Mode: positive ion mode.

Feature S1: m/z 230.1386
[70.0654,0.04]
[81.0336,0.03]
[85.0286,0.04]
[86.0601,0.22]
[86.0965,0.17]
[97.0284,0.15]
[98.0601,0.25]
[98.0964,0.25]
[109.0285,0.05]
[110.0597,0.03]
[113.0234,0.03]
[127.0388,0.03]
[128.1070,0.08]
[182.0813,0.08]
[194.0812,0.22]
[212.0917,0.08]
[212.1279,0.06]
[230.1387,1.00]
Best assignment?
Composition C11H20NO4+; not identified further. It comes off at 2.3 min.

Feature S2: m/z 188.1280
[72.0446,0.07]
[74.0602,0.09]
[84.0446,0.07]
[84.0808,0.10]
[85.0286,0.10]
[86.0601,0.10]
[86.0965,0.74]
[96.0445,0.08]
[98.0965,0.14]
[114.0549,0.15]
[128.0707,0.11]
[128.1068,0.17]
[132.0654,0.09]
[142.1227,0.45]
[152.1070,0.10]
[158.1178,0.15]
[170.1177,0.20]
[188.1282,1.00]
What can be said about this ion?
Composition C9H18NO3+; not identified further. May be an in-source fragment. It comes off at 2.3 min.

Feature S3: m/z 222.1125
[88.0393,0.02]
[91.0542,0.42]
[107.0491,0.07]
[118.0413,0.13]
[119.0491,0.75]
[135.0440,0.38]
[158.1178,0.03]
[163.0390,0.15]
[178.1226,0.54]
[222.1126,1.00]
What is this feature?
Composition C12H16NO3+; not identified further. It comes off at 2.3 min.

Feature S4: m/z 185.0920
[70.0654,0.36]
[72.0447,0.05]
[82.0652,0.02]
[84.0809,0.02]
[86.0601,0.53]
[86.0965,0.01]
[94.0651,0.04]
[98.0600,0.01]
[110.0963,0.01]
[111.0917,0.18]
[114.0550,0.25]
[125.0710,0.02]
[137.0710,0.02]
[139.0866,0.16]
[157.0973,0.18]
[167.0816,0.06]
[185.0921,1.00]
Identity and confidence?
Composition C8H13N2O3+; not identified further. Class: Carboxylic acids and derivatives. It comes off at 2.3 min.
Candidates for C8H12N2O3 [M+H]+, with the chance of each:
  S,R,R-cyclo(Ala, OHPro), CC1N=C(O)C2CC(O)CN2C1=O, p=20%
  O=C1NC(CO)C(=O)N2CCCC12, p=4%
  none of these, p=76%

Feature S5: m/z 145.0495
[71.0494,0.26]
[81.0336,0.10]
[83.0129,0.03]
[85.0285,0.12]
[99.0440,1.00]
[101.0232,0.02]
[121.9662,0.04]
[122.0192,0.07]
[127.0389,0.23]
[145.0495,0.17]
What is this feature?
Composition C6H9O4+; not identified further. It comes off at 2.4 min.

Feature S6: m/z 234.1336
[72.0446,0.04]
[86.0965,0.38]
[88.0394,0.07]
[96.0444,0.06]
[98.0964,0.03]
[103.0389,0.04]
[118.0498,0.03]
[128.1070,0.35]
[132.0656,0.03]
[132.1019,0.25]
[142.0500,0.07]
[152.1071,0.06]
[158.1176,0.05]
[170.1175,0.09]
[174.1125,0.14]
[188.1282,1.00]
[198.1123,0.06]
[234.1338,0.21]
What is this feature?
C10H20NO5+; most likely C10H19NO5 as [M+H]+. No structure assigned. Class: Carboxylic acids and derivatives. It comes off at 2.4 min.
Candidates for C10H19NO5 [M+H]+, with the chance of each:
  CC(C)CC(NCC(O)CC(=O)O)C(=O)O (in silico), p=16%
  CC(C)CC(NCCC(O)C(=O)O)C(=O)O, p=11%
  none of these, p=73%

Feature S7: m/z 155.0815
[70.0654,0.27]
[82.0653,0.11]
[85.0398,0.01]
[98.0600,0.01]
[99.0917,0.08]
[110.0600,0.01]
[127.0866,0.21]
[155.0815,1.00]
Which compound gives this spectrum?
Composition C7H11N2O2+; not identified further. Class: Carboxylic acids and derivatives. It comes off at 2.4 min.

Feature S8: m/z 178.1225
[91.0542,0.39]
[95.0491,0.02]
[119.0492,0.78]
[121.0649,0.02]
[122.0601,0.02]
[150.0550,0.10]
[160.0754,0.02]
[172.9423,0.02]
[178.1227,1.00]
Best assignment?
Composition C11H16NO+; not identified further. It comes off at 2.4 min.
Candidates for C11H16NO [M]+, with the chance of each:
  [(E)-2-(4-hydroxyphenyl)ethenyl]-trimethylazanium, C[N+](C)(C)C=Cc1ccc(O)cc1, p=12%
  trimethyl(phenacyl)azanium, C[N+](C)(C)CC(=O)c1ccccc1, p=10%
  trimethyl-(4-methylbenzoyl)azanium, Cc1ccc(C(=O)[N+](C)(C)C)cc1, p=6%
  (2-formylphenyl)methyl-trimethylazanium, C[N+](C)(C)Cc1ccccc1C=O, p=5%
  none of these, p=67%

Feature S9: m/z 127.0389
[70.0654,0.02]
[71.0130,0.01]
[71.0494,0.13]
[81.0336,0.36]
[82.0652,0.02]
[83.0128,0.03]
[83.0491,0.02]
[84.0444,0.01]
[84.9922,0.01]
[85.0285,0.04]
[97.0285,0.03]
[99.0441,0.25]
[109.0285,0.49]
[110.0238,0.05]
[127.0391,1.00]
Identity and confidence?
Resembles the [M+H]+ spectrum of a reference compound (Cc1cc(O)c(C)o1, m/z 113.0597); the precursor differs by +O -H2. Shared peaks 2, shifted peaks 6. That gives C6H6O3 ([M+H]+). Suggests CH2 oxidized to a carbonyl. The formula is firmer than the structure. Possibly an in-source product of S5. It comes off at 2.4 min.

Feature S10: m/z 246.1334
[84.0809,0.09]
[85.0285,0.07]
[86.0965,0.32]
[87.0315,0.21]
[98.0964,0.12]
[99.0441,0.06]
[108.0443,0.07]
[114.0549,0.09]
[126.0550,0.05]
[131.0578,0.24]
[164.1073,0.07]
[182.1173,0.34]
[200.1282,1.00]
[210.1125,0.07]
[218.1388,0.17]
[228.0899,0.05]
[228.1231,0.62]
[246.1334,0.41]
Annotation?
Composition C11H20NO5+; not identified further. Class: Carboxylic acids and derivatives. It comes off at 2.4 min.

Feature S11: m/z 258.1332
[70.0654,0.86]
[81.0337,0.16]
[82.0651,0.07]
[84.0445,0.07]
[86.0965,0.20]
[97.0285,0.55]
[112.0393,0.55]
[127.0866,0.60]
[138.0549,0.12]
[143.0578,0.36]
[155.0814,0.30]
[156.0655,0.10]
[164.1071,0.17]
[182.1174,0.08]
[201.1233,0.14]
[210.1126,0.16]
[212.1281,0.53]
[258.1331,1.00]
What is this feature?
Composition C12H20NO5+; not identified further. It comes off at 2.4 min.

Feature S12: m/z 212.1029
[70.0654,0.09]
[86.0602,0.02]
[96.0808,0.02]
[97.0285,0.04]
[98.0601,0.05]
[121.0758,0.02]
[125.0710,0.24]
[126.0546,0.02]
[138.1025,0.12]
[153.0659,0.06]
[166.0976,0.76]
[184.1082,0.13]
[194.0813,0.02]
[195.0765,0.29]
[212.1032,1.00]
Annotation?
C9H14N3O3+; most likely C9H13N3O3 as [M+H]+. No structure assigned. Class: Carboxylic acids and derivatives. It comes off at 2.4 min.

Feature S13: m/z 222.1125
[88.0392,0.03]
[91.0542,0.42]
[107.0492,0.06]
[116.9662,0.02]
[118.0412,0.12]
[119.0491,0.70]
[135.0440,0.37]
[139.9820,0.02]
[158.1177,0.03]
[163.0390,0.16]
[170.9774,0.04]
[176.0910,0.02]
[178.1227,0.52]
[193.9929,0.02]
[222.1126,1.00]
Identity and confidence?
Composition C12H16NO3+; not identified further. It comes off at 2.5 min.

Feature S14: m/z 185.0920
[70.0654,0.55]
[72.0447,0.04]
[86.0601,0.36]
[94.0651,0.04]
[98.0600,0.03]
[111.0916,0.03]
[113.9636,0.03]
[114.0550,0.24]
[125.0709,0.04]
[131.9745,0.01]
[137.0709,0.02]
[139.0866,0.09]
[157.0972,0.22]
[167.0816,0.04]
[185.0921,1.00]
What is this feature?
Composition C8H13N2O3+; not identified further. Class: Carboxylic acids and derivatives. It comes off at 2.5 min.
Candidates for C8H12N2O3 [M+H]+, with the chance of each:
  S,R,R-cyclo(Ala, OHPro), CC1N=C(O)C2CC(O)CN2C1=O, p=20%
  O=C1NC(CO)C(=O)N2CCCC12, p=4%
  none of these, p=76%

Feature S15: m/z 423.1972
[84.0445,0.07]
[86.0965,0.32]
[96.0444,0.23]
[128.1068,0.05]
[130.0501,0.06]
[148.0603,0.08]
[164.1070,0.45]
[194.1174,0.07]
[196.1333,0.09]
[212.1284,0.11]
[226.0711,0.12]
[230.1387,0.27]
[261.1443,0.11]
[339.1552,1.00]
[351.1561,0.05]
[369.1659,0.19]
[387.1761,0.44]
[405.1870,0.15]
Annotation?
C17H31N2O10+; most likely C17H30N2O10 as [M+H]+. No structure assigned. Class: Carboxylic acids and derivatives. It comes off at 2.5 min.
Candidates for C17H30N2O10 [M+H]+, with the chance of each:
  CC(C)CC(NCC(=O)C(O)C(O)C(O)CO)C(=O)NC(CCC(=O)O)C(=O)O (in silico), p=14%
  N-Fructosyl isoleucylglutamate, CCC(C)C(NCC1(O)OCC(O)C(O)C1O)C(=O)NC(CCC(=O)O)C(=O)O, p=5%
  CCC(C)C(NCC(=O)C(O)C(O)C(O)CO)C(=O)NC(CCC(=O)O)C(=O)O (in silico), p=3%
  none of these, p=78%

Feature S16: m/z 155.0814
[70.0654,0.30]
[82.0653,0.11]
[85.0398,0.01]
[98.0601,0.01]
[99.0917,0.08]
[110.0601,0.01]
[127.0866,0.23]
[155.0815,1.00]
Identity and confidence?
Cyclo-prolylglycine, O=C1NCC(=O)N2CCCC12 or a close isomer (C7H10N2O2, [M+H]+). Class: Carboxylic acids and derivatives. It comes off at 2.5 min.
Candidates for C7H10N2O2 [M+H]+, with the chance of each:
  Cyclo-prolylglycine, O=C1NCC(=O)N2CCCC12, p=92%
  none of these, p=8%

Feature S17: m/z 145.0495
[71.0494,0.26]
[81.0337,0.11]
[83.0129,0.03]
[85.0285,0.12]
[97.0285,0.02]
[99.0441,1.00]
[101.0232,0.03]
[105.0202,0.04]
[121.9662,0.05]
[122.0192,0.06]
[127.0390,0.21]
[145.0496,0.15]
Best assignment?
Composition C6H9O4+; not identified further. It comes off at 2.5 min.

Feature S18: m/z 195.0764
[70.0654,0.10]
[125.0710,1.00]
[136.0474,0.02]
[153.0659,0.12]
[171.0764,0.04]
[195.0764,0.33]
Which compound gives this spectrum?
Composition C9H11N2O3+; not identified further. It comes off at 2.5 min.

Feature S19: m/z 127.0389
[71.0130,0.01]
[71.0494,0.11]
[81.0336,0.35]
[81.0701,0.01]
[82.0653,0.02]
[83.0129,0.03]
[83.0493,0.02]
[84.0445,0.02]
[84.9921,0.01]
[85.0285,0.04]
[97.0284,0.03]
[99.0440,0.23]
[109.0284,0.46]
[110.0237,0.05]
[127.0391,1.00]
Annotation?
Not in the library, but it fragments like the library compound (Cc1cc(O)c(C)o1) offset by +13.9793 = +O -H2. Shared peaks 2, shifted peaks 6. Formula C6H6O3, [M+H]+. Most simply CH2 oxidized to a carbonyl, position undetermined. The link is tentative. Possibly an in-source product of S17. It comes off at 2.5 min.

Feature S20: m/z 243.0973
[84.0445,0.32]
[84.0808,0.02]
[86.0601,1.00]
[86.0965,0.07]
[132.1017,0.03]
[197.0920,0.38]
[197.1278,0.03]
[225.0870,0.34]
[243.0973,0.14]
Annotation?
Level 3: related to the [M+H]+ ion of Pyroglutamylvaline, CC(C)C(NC(=O)C1CCC(=O)N1)C(=O)O, with +O -H2 (+13.9793 Da). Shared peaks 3, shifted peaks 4. That gives C10H14N2O5 ([M+H]+). The scaffold is a hypothesis. It comes off at 2.6 min.

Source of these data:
Organism: Ampelomyces
Instrument: Q Exactive
Study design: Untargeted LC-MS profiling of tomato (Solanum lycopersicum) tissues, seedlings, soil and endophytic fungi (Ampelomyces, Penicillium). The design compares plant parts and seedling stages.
Material: fungal Filtrate
Method: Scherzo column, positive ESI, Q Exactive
Extract: methanol-water (1:1)
Dataset: Tomato Endophyte Positive Mode
